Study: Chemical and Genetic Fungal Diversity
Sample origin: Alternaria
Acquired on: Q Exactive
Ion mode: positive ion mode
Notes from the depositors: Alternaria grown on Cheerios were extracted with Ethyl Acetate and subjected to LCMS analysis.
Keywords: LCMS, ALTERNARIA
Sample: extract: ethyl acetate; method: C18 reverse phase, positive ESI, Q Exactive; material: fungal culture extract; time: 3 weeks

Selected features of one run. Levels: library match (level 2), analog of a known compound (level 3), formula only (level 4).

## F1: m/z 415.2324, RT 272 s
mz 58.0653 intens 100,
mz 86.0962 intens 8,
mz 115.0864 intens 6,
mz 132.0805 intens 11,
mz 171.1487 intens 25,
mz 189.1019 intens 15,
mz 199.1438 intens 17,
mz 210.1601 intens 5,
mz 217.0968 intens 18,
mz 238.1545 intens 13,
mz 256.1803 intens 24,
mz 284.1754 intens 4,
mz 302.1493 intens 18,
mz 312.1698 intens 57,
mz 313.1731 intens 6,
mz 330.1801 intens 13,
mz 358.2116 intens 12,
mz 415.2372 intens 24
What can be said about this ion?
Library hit: Tentoxin; C22H30N4O4; [M+H]+; CC(C)CC1NC(=O)C(C)N(C)C(=O)CNC(=O)C(=Cc2ccccc2)N(C)C1=O. Regioisomers cannot be ruled out by MS2. Class: Carboxylic acids and derivatives.
Peak formulas, by exact mass: 58.0653 = C3H8N+ | 86.0962 = C5H12N+ | 115.0864 = C5H11N2O+ | 132.0805 = C9H10N+ | 171.1487 = C9H19N2O+ | 189.1019 = C11H13N2O+ | 199.1438 = C10H19N2O2+ | 210.1601 = C11H20N3O+ | 217.0968 = C12H13N2O2+ (loss of C10H18N2O2) | 238.1545 = C12H20N3O2+ (loss of C10H11NO2) | 256.1803 = C16H22N3+ (loss of C6H9NO4) | 284.1754 = C17H22N3O+ (loss of C5H9NO3) | 302.1493 = C16H20N3O3+ (loss of C6H11NO) | 312.1698 = C18H22N3O2+ (loss of C4H9NO2) | 330.1801 = C18H24N3O3+ (loss of C4H7NO) | 358.2116 = C20H28N3O3+ (loss of C2H3NO) | 415.2372 = precursor

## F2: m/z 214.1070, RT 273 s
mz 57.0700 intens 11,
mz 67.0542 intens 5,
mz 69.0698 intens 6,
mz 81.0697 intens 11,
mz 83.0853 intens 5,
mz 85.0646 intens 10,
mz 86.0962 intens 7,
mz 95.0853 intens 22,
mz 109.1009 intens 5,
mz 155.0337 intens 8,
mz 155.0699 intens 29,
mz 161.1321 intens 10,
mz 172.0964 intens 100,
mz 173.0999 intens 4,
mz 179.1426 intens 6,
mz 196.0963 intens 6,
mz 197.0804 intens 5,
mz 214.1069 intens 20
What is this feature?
The ion is C10H16NO4+.
Peak formulas, by exact mass: 57.0700 = C4H9+ (loss of C6H7NO4) | 67.0542 = C5H7+ (loss of C5H9NO4) | 69.0698 = C5H9+ (loss of C5H7NO4) | 81.0697 = C6H9+ (loss of C4H7NO4) | 83.0853 = C6H11+ (loss of C4H5NO4) | 85.0646 = C5H9O+ (loss of C5H7NO3) | 86.0962 = C5H12N+ (loss of C5H4O4) | 95.0853 = C7H11+ (loss of C3H5NO4) | 109.1009 = C8H13+ (loss of C2H3NO4) | 155.0337 = C7H7O4+ (loss of C3H9N) | 155.0699 = C8H11O3+ (loss of C2H5NO) | 172.0964 = C8H14NO3+ (loss of C2H2O) | 196.0963 = C10H14NO3+ (loss of H2O) | 197.0804 = C10H13O4+ (loss of NH3) | 214.1069 = precursor

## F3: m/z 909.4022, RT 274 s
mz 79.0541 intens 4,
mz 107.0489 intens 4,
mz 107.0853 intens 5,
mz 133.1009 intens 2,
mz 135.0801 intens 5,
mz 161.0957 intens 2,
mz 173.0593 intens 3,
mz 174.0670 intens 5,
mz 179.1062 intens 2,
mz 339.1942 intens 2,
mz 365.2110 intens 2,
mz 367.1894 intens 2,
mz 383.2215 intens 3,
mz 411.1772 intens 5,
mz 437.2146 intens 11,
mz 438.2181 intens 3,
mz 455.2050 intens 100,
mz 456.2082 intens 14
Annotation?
Not annotated.

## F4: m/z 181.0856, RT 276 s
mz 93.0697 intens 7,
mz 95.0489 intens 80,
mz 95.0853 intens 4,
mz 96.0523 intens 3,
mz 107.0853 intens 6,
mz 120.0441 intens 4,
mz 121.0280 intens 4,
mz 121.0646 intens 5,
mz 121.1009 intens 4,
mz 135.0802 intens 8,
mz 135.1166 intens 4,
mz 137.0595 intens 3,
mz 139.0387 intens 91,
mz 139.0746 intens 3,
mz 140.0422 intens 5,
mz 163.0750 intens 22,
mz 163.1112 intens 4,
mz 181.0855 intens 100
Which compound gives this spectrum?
The ion is C10H13O3+. Class: Benzene and substituted derivatives.
Peak formulas, by exact mass: 93.0697 = C7H9+ (loss of C3H4O3) | 95.0489 = C6H7O+ (loss of C4H6O2) | 95.0853 = C7H11+ (loss of C3H2O3) | 107.0853 = C8H11+ (loss of C2H2O3) | 121.0280 = C7H5O2+ (loss of C3H8O) | 121.0646 = C8H9O+ (loss of C2H4O2) | 135.0802 = C9H11O+ (loss of CH2O2) | 139.0387 = C7H7O3+ (loss of C3H6) | 163.0750 = C10H11O2+ (loss of H2O) | 181.0855 = precursor

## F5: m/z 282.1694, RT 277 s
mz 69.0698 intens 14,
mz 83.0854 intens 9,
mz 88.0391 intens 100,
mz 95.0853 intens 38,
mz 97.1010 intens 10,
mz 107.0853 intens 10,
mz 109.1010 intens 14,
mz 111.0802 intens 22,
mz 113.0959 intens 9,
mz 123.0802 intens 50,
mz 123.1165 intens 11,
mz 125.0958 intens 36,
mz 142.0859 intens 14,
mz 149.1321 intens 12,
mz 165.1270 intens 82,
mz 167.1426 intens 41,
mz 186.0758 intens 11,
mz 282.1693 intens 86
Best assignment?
The ion is C15H24NO4+. Class: Carboxylic acids and derivatives.
Peak formulas, by exact mass: 69.0698 = C5H9+ | 83.0854 = C6H11+ (loss of C9H13NO4) | 88.0391 = C3H6NO2+ (loss of C12H18O2) | 95.0853 = C7H11+ (loss of C8H13NO4) | 97.1010 = C7H13+ (loss of C8H11NO4) | 107.0853 = C8H11+ (loss of C7H13NO4) | 109.1010 = C8H13+ (loss of C7H11NO4) | 111.0802 = C7H11O+ (loss of C8H13NO3) | 113.0959 = C7H13O+ (loss of C8H11NO3) | 123.0802 = C8H11O+ (loss of C7H13NO3) | 123.1165 = C9H15+ (loss of C6H9NO4) | 125.0958 = C8H13O+ (loss of C7H11NO3) | 142.0859 = C7H12NO2+ (loss of C8H12O2) | 149.1321 = C11H17+ (loss of C4H7NO4) | 165.1270 = C11H17O+ (loss of C4H7NO3) | 167.1426 = C11H19O+ (loss of C4H5NO3) | 186.0758 = C8H12NO4+ (loss of C7H12) | 282.1693 = precursor

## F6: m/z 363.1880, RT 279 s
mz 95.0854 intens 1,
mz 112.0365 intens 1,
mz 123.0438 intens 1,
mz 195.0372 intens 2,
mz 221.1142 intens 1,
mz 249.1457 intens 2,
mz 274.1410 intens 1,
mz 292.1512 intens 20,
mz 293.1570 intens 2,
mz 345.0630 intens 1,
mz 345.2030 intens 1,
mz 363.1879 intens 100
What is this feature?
Ion C17H28N2NaO5+, likely [M+Na]+ of C17H28N2O5; structure open. Class: Carboxylic acids and derivatives.
Peak formulas, by exact mass: 195.0372 = C6H8N2NaO4+ (loss of C11H20O) | 221.1142 = C11H18NaO3+ (loss of C6H10N2O2) | 249.1457 = C13H22NaO3+ (loss of C4H6N2O2) | 274.1410 = C14H21NNaO3+ (loss of C3H7NO2) | 292.1512 = C14H23NNaO4+ (loss of C3H5NO) | 363.1879 = precursor
Candidates for C17H28N2O5 [M+Na]+, with the chance of each: CCCCCCC=CC=C(CCCC(=O)NC(C)C(=O)O)[N+](=O)[O-] (in silico), p=0.14 | CC(NC(=O)C(N)CC(=O)OC1C2(C)CCC(C2)C1(C)C)C(=O)O, p=0.03 | none of these, p=0.83

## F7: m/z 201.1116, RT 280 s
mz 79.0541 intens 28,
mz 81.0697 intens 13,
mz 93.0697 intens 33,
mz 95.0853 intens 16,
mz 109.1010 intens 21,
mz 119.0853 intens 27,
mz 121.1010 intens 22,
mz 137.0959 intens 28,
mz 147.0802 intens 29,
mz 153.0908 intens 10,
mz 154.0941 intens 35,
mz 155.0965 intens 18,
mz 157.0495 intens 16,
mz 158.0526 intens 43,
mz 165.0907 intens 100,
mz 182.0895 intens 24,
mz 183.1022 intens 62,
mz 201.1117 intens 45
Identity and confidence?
Ion C10H17O4+, likely [M+H]+ of C10H16O4; structure open.
Peak formulas, by exact mass: 79.0541 = C6H7+ (loss of C4H10O4) | 81.0697 = C6H9+ (loss of C4H8O4) | 93.0697 = C7H9+ (loss of C3H8O4) | 95.0853 = C7H11+ (loss of C3H6O4) | 109.1010 = C8H13+ (loss of C2H4O4) | 119.0853 = C9H11+ (loss of CH6O4) | 137.0959 = C9H13O+ (loss of CH2O2 + H2O) | 147.0802 = C10H11O+ (loss of 3 H2O) | 153.0908 = C9H13O2+ (loss of CH4O2) | 157.0495 = C7H9O4+ (loss of C3H8) | 165.0907 = C10H13O2+ (loss of 2 H2O) | 183.1022 = C10H15O3+ (loss of H2O) | 201.1117 = precursor

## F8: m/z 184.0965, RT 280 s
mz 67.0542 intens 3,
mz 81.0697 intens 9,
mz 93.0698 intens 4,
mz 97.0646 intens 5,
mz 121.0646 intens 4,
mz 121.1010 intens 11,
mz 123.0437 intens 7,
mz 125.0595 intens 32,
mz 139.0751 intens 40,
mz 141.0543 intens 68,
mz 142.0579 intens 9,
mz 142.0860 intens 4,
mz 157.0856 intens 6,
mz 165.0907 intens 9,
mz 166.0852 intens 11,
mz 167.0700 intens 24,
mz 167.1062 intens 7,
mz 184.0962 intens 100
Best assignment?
Ion C9H14NO3+, likely [M+H]+ of C9H13NO3; structure open.
Peak formulas, by exact mass: 67.0542 = C5H7+ (loss of C4H7NO3) | 81.0697 = C6H9+ (loss of C3H5NO3) | 93.0698 = C7H9+ (loss of C2H5NO3) | 97.0646 = C6H9O+ (loss of C3H5NO2) | 121.0646 = C8H9O+ (loss of CH5NO2) | 123.0437 = C7H7O2+ (loss of C2H7NO) | 125.0595 = C7H9O2+ (loss of C2H5NO) | 139.0751 = C8H11O2+ (loss of CH3NO) | 141.0543 = C7H9O3+ (loss of C2H5N) | 142.0860 = C7H12NO2+ (loss of C2H2O) | 157.0856 = C8H13O3+ (loss of HCN) | 166.0852 = C9H12NO2+ (loss of H2O) | 167.0700 = C9H11O3+ (loss of NH3) | 184.0962 = precursor
Candidates for C9H13NO3 [M+H]+, with the chance of each: 3-Aipta, CC(=O)C1=C(O)C(C(C)C)NC1=O, p=0.20 | none of these, p=0.80

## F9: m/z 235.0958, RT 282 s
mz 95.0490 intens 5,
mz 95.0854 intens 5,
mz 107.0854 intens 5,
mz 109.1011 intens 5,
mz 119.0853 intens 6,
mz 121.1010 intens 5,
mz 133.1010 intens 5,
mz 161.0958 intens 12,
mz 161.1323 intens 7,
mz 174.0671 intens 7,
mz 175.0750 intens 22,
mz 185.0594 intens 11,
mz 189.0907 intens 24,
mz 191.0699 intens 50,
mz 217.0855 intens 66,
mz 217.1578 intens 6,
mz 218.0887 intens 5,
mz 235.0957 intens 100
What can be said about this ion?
Ion C13H15O4+, likely [M+H]+ of C13H14O4; structure open.
Peak formulas, by exact mass: 95.0490 = C6H7O+ (loss of C7H8O3) | 95.0854 = C7H11+ (loss of C6H4O4) | 107.0854 = C8H11+ (loss of C5H4O4) | 119.0853 = C9H11+ (loss of C4H4O4) | 133.1010 = C10H13+ (loss of C3H2O4) | 161.0958 = C11H13O+ (loss of C2H2O3) | 174.0671 = C11H10O2+• | 175.0750 = C11H11O2+ (loss of C2H4O2) | 185.0594 = C12H9O2+ (loss of CH6O2) | 189.0907 = C12H13O2+ (loss of CH2O2) | 191.0699 = C11H11O3+ (loss of C2H4O) | 217.0855 = C13H13O3+ (loss of H2O) | 235.0957 = precursor

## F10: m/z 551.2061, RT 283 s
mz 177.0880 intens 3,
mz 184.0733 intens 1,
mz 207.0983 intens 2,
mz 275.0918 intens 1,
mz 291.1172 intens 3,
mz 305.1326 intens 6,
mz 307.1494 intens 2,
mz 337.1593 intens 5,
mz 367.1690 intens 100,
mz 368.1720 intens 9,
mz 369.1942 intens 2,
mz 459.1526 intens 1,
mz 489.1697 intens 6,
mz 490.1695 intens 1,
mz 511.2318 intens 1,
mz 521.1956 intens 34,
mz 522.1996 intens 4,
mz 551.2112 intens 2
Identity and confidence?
No confident match or formula.

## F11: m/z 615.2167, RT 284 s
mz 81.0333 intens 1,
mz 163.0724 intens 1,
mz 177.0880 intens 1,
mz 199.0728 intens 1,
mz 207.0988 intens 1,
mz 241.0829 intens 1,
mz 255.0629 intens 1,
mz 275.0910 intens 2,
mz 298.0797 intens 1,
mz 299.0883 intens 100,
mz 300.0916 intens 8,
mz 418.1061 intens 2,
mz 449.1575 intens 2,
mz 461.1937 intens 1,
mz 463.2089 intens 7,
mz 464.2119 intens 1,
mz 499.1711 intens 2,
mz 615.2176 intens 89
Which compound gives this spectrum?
Unassigned.

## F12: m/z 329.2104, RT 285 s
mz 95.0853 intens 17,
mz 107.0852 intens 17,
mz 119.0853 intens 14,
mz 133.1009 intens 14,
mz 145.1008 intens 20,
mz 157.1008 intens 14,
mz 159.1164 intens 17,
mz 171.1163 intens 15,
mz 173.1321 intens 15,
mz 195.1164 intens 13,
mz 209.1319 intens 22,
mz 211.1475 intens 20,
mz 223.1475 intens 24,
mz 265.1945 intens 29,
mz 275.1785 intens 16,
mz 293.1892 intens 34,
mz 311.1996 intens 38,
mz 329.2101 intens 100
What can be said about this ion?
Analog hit: 5,9-dimethyltetracyclo[11.2.1.0,.0,]hexadecane-5,14-dicarboxylic acid | CC1(C(=O)O)CCCC2(C)C3CCC4CC3(CCC12)CC4C(=O)O | [M+H-H2O]+ | delta +12.0000 | +C. That gives C21H29O3+. The formula is firmer than the structure.
Peak formulas, by exact mass: 95.0853 = C7H11+ | 107.0852 = C8H11+ | 119.0853 = C9H11+ | 133.1009 = C10H13+ (loss of C11H16O3) | 145.1008 = C11H13+ (loss of C10H16O3) | 157.1008 = C12H13+ (loss of C9H16O3) | 159.1164 = C12H15+ (loss of C9H14O3) | 171.1163 = C13H15+ (loss of C8H14O3) | 173.1321 = C13H17+ (loss of C8H12O3) | 195.1164 = C15H15+ (loss of C6H14O3) | 209.1319 = C16H17+ (loss of C5H12O3) | 211.1475 = C16H19+ (loss of C5H10O3) | 223.1475 = C17H19+ (loss of C4H10O3) | 265.1945 = C20H25+ (loss of CH2O2 + H2O) | 275.1785 = C21H23+ (loss of 3 H2O) | 293.1892 = C21H25O+ (loss of 2 H2O) | 311.1996 = C21H27O2+ (loss of H2O) | 329.2101 = precursor

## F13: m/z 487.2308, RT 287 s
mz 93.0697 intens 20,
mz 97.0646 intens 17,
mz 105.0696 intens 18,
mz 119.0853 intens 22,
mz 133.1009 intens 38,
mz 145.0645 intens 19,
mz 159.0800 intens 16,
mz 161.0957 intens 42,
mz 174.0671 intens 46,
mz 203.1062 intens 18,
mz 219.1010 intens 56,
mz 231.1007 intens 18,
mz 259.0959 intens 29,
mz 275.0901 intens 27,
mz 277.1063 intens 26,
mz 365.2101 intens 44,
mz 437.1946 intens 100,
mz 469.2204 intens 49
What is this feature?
No annotation.

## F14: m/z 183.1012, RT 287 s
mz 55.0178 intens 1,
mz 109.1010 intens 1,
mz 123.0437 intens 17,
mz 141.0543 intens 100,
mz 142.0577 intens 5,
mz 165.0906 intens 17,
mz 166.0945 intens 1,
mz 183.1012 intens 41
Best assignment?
The ion is C10H15O3+.
Peak formulas, by exact mass: 123.0437 = C7H7O2+ (loss of C3H8O) | 141.0543 = C7H9O3+ (loss of C3H6) | 165.0906 = C10H13O2+ (loss of H2O) | 183.1012 = precursor

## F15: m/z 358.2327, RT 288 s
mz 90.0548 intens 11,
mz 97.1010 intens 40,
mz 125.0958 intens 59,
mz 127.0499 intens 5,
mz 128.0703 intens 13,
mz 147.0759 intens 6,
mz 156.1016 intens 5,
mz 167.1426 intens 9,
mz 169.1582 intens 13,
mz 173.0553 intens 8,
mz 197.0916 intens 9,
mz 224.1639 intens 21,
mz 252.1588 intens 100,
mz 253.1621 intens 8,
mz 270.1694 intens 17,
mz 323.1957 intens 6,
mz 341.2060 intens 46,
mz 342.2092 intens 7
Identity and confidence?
Ion C17H32N3O5+, likely [M+NH4]+ of C17H28N2O5; structure open. Class: Carboxylic acids and derivatives.
Peak formulas, by exact mass: 90.0548 = C3H8NO2+ | 97.1010 = C7H13+ | 125.0958 = C8H13O+ | 127.0499 = C5H7N2O2+ | 128.0703 = C6H10NO2+ | 147.0759 = C5H11N2O3+ | 156.1016 = C8H14NO2+ | 167.1426 = C11H19O+ (loss of C6H13N3O4) | 169.1582 = C11H21O+ (loss of C6H11N3O4) | 173.0553 = C6H9N2O4+ (loss of C11H23NO) | 197.0916 = C9H13N2O3+ (loss of C8H19NO2) | 224.1639 = C13H22NO2+ (loss of C4H10N2O3) | 252.1588 = C14H22NO3+ (loss of C3H10N2O2) | 270.1694 = C14H24NO4+ (loss of C3H8N2O) | 323.1957 = C17H27N2O4+ (loss of H2O + NH3) | 341.2060 = C17H29N2O5+ (loss of NH3)

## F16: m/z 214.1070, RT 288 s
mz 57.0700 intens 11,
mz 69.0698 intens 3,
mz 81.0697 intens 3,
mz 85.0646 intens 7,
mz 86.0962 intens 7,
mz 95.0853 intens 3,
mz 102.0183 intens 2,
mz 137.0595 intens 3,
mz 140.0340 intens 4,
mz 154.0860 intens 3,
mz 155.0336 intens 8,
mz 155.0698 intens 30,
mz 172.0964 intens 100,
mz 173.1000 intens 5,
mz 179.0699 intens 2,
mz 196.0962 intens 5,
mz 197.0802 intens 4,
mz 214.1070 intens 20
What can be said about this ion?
The ion is C10H16NO4+.
Peak formulas, by exact mass: 57.0700 = C4H9+ (loss of C6H7NO4) | 85.0646 = C5H9O+ (loss of C5H7NO3) | 86.0962 = C5H12N+ (loss of C5H4O4) | 155.0336 = C7H7O4+ (loss of C3H9N) | 155.0698 = C8H11O3+ (loss of C2H5NO) | 172.0964 = C8H14NO3+ (loss of C2H2O) | 196.0962 = C10H14NO3+ (loss of H2O) | 197.0802 = C10H13O4+ (loss of NH3) | 214.1070 = precursor

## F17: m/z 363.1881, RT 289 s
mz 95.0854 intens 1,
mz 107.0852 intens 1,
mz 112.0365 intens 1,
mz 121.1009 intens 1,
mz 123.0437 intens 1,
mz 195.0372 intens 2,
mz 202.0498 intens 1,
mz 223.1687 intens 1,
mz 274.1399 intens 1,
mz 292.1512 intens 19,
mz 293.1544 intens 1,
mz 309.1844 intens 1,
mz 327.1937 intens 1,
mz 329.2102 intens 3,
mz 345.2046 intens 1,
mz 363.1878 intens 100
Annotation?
Ion C17H28N2NaO5+, likely [M+Na]+ of C17H28N2O5; structure open. Class: Carboxylic acids and derivatives.
Peak formulas, by exact mass: 95.0854 = C7H11+ | 107.0852 = C8H11+ | 123.0437 = C7H7O2+ | 195.0372 = C6H8N2NaO4+ (loss of C11H20O) | 292.1512 = C14H23NNaO4+ (loss of C3H5NO) | 363.1878 = precursor
Candidates for C17H28N2O5 [M+Na]+, with the chance of each: CCCCCCC=CC=C(CCCC(=O)NC(C)C(=O)O)[N+](=O)[O-] (in silico), p=0.14 | CC(NC(=O)C(N)CC(=O)OC1C2(C)CCC(C2)C1(C)C)C(=O)O, p=0.03 | none of these, p=0.83

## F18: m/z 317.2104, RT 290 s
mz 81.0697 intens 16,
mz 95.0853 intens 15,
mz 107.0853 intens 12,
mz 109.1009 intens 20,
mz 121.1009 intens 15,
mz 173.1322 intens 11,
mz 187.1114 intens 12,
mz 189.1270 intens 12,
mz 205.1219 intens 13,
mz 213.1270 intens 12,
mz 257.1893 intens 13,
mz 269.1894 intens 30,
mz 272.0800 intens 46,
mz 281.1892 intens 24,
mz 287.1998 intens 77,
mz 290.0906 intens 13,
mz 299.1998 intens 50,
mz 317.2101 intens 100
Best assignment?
The ion is C20H29O3+.
Peak formulas, by exact mass: 81.0697 = C6H9+ | 95.0853 = C7H11+ | 107.0853 = C8H11+ | 109.1009 = C8H13+ | 173.1322 = C13H17+ (loss of C7H12O3) | 187.1114 = C13H15O+ (loss of C7H14O2) | 189.1270 = C13H17O+ (loss of C7H12O2) | 205.1219 = C13H17O2+ (loss of C7H12O) | 213.1270 = C15H17O+ (loss of C5H12O2) | 257.1893 = C18H25O+ (loss of C2H4O2) | 269.1894 = C19H25O+ (loss of CH4O2) | 281.1892 = C20H25O+ (loss of 2 H2O) | 287.1998 = C19H27O2+ (loss of CH2O) | 299.1998 = C20H27O2+ (loss of H2O) | 317.2101 = precursor

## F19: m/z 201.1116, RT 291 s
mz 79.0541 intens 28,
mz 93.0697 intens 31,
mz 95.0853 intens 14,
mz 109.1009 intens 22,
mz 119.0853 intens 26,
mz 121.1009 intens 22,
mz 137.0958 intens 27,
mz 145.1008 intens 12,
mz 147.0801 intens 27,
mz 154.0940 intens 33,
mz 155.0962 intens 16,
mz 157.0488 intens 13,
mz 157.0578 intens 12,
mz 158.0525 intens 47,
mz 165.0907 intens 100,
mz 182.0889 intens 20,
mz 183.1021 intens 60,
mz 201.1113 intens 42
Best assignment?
Ion C10H17O4+, likely [M+H]+ of C10H16O4; structure open.
Peak formulas, by exact mass: 79.0541 = C6H7+ (loss of C4H10O4) | 93.0697 = C7H9+ (loss of C3H8O4) | 95.0853 = C7H11+ (loss of C3H6O4) | 109.1009 = C8H13+ (loss of C2H4O4) | 119.0853 = C9H11+ (loss of CH6O4) | 137.0958 = C9H13O+ (loss of CH2O2 + H2O) | 147.0801 = C10H11O+ (loss of 3 H2O) | 157.0488 = C7H9O4+ (loss of C3H8) | 165.0907 = C10H13O2+ (loss of 2 H2O) | 183.1021 = C10H15O3+ (loss of H2O) | 201.1113 = precursor

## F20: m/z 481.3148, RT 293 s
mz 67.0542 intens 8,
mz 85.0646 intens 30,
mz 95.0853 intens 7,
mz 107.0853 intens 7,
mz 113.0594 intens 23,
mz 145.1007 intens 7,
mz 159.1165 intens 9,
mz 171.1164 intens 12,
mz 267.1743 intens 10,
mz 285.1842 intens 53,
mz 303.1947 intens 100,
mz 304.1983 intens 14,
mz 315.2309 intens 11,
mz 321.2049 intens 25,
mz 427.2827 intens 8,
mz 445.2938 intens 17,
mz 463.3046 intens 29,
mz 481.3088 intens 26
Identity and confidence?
Ion C27H45O7+, likely [M+H]+ of C27H44O7; structure open. Class: Steroids and steroid derivatives.
Peak formulas, by exact mass: 67.0542 = C5H7+ | 85.0646 = C5H9O+ | 95.0853 = C7H11+ | 107.0853 = C8H11+ | 113.0594 = C6H9O2+ | 145.1007 = C11H13+ | 159.1165 = C12H15+ | 171.1164 = C13H15+ | 303.1947 = C19H27O3+ (loss of C8H18O4) | 315.2309 = C21H31O2+ (loss of C6H14O5) | 321.2049 = C19H29O4+ (loss of C8H16O3) | 427.2827 = C27H39O4+ (loss of 3 H2O) | 445.2938 = C27H41O5+ (loss of 2 H2O) | 463.3046 = C27H43O6+ (loss of H2O)

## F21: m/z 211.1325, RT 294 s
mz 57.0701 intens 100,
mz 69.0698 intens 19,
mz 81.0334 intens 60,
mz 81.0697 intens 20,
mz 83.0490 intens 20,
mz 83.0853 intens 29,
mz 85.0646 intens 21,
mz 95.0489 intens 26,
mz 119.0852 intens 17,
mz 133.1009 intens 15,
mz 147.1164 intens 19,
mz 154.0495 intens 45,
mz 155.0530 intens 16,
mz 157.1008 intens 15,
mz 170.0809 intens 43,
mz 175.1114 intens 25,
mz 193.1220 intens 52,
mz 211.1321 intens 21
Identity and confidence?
The ion is C12H19O3+.
Peak formulas, by exact mass: 57.0701 = C4H9+ (loss of C8H10O3) | 69.0698 = C5H9+ (loss of C7H10O3) | 81.0334 = C5H5O+ (loss of C7H14O2) | 81.0697 = C6H9+ (loss of C6H10O3) | 83.0490 = C5H7O+ (loss of C7H12O2) | 83.0853 = C6H11+ (loss of C6H8O3) | 85.0646 = C5H9O+ (loss of C7H10O2) | 95.0489 = C6H7O+ (loss of C6H12O2) | 119.0852 = C9H11+ (loss of C3H8O3) | 133.1009 = C10H13+ (loss of C2H6O3) | 147.1164 = C11H15+ (loss of CH2O2 + H2O) | 157.1008 = C12H13+ (loss of 3 H2O) | 175.1114 = C12H15O+ (loss of 2 H2O) | 193.1220 = C12H17O2+ (loss of H2O) | 211.1321 = precursor

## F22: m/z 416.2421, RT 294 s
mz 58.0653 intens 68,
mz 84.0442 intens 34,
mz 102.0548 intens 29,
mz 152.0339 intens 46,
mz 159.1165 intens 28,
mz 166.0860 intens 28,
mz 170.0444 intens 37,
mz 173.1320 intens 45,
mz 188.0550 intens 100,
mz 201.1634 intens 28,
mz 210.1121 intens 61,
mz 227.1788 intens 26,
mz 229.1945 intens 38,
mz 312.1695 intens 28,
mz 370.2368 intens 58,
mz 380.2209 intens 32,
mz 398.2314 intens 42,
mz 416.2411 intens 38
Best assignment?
Ion C24H34NO5+, likely [M+H]+ of C24H33NO5; structure open.
Peak formulas, by exact mass: 58.0653 = C3H8N+ | 84.0442 = C4H6NO+ | 102.0548 = C4H8NO2+ | 152.0339 = C7H6NO3+ | 159.1165 = C12H15+ | 166.0860 = C9H12NO2+ | 170.0444 = C7H8NO4+ | 173.1320 = C13H17+ | 188.0550 = C7H10NO5+ | 201.1634 = C15H21+ | 210.1121 = C11H16NO3+ | 227.1788 = C17H23+ (loss of C7H11NO5) | 229.1945 = C17H25+ (loss of C7H9NO5) | 370.2368 = C23H32NO3+ (loss of CH2O2) | 380.2209 = C24H30NO3+ (loss of 2 H2O) | 398.2314 = C24H32NO4+ (loss of H2O) | 416.2411 = precursor

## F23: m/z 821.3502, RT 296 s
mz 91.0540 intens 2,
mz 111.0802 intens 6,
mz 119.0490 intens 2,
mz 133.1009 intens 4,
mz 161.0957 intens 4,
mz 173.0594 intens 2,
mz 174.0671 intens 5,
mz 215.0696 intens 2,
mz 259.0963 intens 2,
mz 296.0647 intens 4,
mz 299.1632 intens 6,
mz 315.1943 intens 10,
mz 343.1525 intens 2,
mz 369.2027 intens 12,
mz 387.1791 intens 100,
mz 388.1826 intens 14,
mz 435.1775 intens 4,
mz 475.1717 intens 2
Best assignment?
No confident match or formula.

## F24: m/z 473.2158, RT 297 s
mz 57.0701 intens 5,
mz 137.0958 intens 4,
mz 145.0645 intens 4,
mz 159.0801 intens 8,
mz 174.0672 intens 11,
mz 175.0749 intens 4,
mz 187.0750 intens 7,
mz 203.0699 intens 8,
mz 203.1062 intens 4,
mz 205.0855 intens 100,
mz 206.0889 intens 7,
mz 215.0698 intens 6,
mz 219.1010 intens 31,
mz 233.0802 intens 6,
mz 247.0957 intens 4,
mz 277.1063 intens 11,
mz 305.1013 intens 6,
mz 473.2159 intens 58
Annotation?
Best ion formula, uncertain: C26H33O8+.
Peak formulas, by exact mass: 57.0701 = C4H9+ | 145.0645 = C10H9O+ | 159.0801 = C11H11O+ | 174.0672 = C11H10O2+• | 187.0750 = C12H11O2+ | 203.0699 = C12H11O3+ | 205.0855 = C12H13O3+ | 215.0698 = C13H11O3+ | 219.1010 = C13H15O3+ | 233.0802 = C13H13O4+ | 247.0957 = C14H15O4+ | 277.1063 = C15H17O5+ (loss of C11H16O3) | 305.1013 = C16H17O6+ (loss of C10H16O2) | 473.2159 = precursor

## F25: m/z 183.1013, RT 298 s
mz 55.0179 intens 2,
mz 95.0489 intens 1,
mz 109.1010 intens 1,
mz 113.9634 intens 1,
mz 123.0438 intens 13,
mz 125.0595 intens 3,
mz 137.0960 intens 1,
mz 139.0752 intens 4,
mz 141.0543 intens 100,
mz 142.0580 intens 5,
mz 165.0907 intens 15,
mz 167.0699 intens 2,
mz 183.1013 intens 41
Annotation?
Level 3: related to the [M+H]+ ion of 2-Methyl-5-(prop-1-en-2-yl)cyclohex-3-enone, C=C(C)C1C=CC(C)C(=O)C1, with +O2 (+31.9898 Da). Ion C10H15O3+, neutral C10H14O3. Reads as two more oxygens. The link is tentative.
Peak formulas, by exact mass: 95.0489 = C6H7O+ (loss of C4H8O2) | 109.1010 = C8H13+ (loss of C2H2O3) | 123.0438 = C7H7O2+ (loss of C3H8O) | 125.0595 = C7H9O2+ (loss of C3H6O) | 139.0752 = C8H11O2+ (loss of C2H4O) | 141.0543 = C7H9O3+ (loss of C3H6) | 165.0907 = C10H13O2+ (loss of H2O) | 183.1013 = precursor

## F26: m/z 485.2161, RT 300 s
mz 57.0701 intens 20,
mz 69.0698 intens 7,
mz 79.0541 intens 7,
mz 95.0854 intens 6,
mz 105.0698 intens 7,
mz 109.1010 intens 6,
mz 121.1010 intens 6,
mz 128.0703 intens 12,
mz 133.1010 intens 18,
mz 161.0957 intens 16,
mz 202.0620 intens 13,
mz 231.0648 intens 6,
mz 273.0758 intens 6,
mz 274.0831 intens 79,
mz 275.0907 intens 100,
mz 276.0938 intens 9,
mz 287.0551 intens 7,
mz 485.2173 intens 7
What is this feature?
The ion is C27H33O8+.
Peak formulas, by exact mass: 57.0701 = C4H9+ | 69.0698 = C5H9+ | 79.0541 = C6H7+ | 95.0854 = C7H11+ | 105.0698 = C8H9+ | 109.1010 = C8H13+ | 133.1010 = C10H13+ | 161.0957 = C11H13O+ | 202.0620 = C12H10O3+• | 231.0648 = C13H11O4+ | 273.0758 = C15H13O5+ | 274.0831 = C15H14O5+• | 275.0907 = C15H15O5+ | 287.0551 = C15H11O6+ (loss of C12H22O2) | 485.2173 = precursor

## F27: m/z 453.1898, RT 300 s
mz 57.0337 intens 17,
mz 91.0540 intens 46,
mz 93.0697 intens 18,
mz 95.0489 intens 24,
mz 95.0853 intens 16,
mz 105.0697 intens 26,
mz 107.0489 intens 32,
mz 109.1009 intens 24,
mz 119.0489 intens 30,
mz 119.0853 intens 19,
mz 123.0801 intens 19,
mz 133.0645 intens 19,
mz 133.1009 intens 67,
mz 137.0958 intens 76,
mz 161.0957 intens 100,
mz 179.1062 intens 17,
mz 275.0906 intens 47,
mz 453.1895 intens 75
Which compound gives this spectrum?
The ion is C26H29O7+.
Peak formulas, by exact mass: 57.0337 = C3H5O+ | 91.0540 = C7H7+ | 93.0697 = C7H9+ | 95.0489 = C6H7O+ | 95.0853 = C7H11+ | 105.0697 = C8H9+ | 107.0489 = C7H7O+ | 109.1009 = C8H13+ | 119.0489 = C8H7O+ | 119.0853 = C9H11+ | 123.0801 = C8H11O+ | 133.0645 = C9H9O+ | 133.1009 = C10H13+ | 137.0958 = C9H13O+ | 161.0957 = C11H13O+ | 179.1062 = C11H15O2+ | 275.0906 = C15H15O5+ (loss of C11H14O2) | 453.1895 = precursor

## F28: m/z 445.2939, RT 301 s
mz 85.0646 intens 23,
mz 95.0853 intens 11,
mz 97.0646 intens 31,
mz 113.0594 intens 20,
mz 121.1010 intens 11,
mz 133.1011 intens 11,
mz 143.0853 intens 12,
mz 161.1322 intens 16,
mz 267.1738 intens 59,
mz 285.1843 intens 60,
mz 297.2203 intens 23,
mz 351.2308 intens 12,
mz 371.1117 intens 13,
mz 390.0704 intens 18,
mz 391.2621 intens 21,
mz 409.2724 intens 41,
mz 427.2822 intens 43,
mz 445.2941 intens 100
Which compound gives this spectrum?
The ion is C27H41O5+.
Peak formulas, by exact mass: 85.0646 = C5H9O+ | 95.0853 = C7H11+ | 97.0646 = C6H9O+ | 113.0594 = C6H9O2+ | 133.1011 = C10H13+ | 143.0853 = C11H11+ | 161.1322 = C12H17+ | 267.1738 = C19H23O+ (loss of C8H18O4) | 285.1843 = C19H25O2+ (loss of C8H16O3) | 297.2203 = C21H29O+ (loss of C6H12O4) | 351.2308 = C24H31O2+ (loss of C3H10O3) | 391.2621 = C27H35O2+ (loss of 3 H2O) | 409.2724 = C27H37O3+ (loss of 2 H2O) | 427.2822 = C27H39O4+ (loss of H2O) | 445.2941 = precursor

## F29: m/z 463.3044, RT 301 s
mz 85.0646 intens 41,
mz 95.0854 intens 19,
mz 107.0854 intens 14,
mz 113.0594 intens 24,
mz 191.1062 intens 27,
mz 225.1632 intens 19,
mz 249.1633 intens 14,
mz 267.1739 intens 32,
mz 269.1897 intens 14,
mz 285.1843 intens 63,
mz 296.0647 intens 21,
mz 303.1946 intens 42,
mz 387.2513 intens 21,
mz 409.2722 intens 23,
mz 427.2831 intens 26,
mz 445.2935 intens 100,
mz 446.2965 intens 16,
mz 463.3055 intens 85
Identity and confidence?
The ion is C27H43O6+. Class: Steroids and steroid derivatives.
Peak formulas, by exact mass: 85.0646 = C5H9O+ | 95.0854 = C7H11+ | 107.0854 = C8H11+ | 113.0594 = C6H9O2+ | 191.1062 = C12H15O2+ | 225.1632 = C17H21+ | 249.1633 = C19H21+ | 269.1897 = C19H25O+ (loss of C8H18O5) | 285.1843 = C19H25O2+ (loss of C8H18O4) | 303.1946 = C19H27O3+ (loss of C8H16O3) | 387.2513 = C24H35O4+ (loss of C3H8O2) | 409.2722 = C27H37O3+ (loss of 3 H2O) | 427.2831 = C27H39O4+ (loss of 2 H2O) | 445.2935 = C27H41O5+ (loss of H2O) | 463.3055 = precursor
